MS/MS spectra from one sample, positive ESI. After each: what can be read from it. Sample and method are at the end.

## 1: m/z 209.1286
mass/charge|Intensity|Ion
209.1285|1000|precursor
109.0761|808|C6H9N2+ loss of C5H8O2
101.0597|741|C5H9O2+ loss of C6H8N2
110.0601|486|C6H8NO+ loss of C5H9NO
86.0965|338|C5H12N+ loss of C6H5NO2
55.0547|324|C4H7+ loss of C7H10N2O2
83.0493|171|C5H7O+ loss of C6H10N2O
124.9225|67|
59.0496|55|C3H7O+ loss of C8H10N2O
84.0809|40|C5H10N+ loss of C6H7NO2
114.0914|34|C6H12NO+ loss of C5H5NO
122.9245|33|
87.0441|28|
70.0654|24|
Identity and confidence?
Tentative composition C11H17N2O2+. (p = 0.77). It comes off at 0.3 min.

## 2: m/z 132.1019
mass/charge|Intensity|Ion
132.1019|1000|precursor
58.0656|127|C3H8N+ loss of C3H6O2
59.0734|118|
86.0965|9|C5H12N+ loss of CH2O2
Annotation?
Composition C6H14NO2+; not identified further. (p = 1.00). It comes off at 0.3 min.
Structure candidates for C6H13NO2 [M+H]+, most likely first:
  0.27 Alanine betaine, CC(C(=O)[O-])[N+](C)(C)C
  0.73 other

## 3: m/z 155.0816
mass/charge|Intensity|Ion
137.0709|1000|C7H9N2O+ loss of H2O
155.0814|452|precursor
95.0603|446|C5H7N2+ loss of C2H4O2
109.0760|72|C6H9N2+ loss of CH2O2
138.0746|48|
110.0713|37|
Annotation?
Ion C7H11N2O2+, likely [M+H]+ of C7H10N2O2; structure open. (p = 0.97). It comes off at 0.3 min.

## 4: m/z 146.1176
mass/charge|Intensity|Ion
146.1175|1000|precursor
87.0441|762|C4H7O2+ loss of C3H9N
60.0812|415|C3H10N+ loss of C4H6O2
84.0809|94|C5H10N+ loss of C2H6O2
130.0862|41|C6H12NO2+ loss of CH4
111.0804|28|
93.0699|24|
What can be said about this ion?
Composition C7H16NO2+; not identified further. (p = 1.00). It comes off at 0.3 min.

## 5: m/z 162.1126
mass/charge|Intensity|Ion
162.1126|1000|precursor
60.0812|183|C3H10N+ loss of C4H6O3
103.0390|169|C4H7O3+ loss of C3H9N
126.0914|90|C7H12NO+ loss of 2 H2O
102.0914|79|C5H12NO+ loss of C2H4O2
58.0656|66|C3H8N+ loss of C4H8O3
101.0598|59|C5H9O2+ loss of C2H7NO
102.0553|45|C4H8NO2+ loss of C3H8O
144.1020|45|C7H14NO2+ loss of H2O
85.0649|45|C5H9O+ loss of C2H7NO2
84.0809|39|C5H10N+ loss of C2H6O3
85.0285|37|C4H5O2+ loss of C3H11NO
84.0446|26|C4H6NO+ loss of C3H10O2
102.0633|26|
116.0707|24|C5H10NO2+ loss of C2H6O
98.0601|24|C5H8NO+ loss of C2H8O2
55.0547|24|C4H7+ loss of C3H9NO3
143.1179|21|
59.0734|20|
62.0605|19|C2H8NO+ loss of C5H8O2
116.1069|15|C6H14NO+ loss of CH2O2
87.0442|15|C4H7O2+ loss of C3H9NO
81.0700|14|C6H9+ loss of CH7NO3
61.0846|14|
98.0965|13|C6H12N+ loss of CH2O2 + H2O
144.0657|13|
70.0654|12|C4H8N+ loss of C3H8O3
83.0493|12|C5H7O+ loss of C2H9NO2
Identity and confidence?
Composition C7H16NO3+; not identified further. (p = 1.00). It comes off at 0.3 min.

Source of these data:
Species: Homo sapiens
Mass spectrometer: Q Exactive
Study design: Human stool samples were stored either dry or in buffer to optimise fecal metabolomics sample handling. Paired samples from the same specimens were compared between the two storage conditions, alongside blanks, washes and standard mixes.
Material: stool
Treatment: stored dry (no buffer)
Method: C18 RP UHPLC positive, Q Exactive
Project: Neurogerm Core buffer-stored samples.
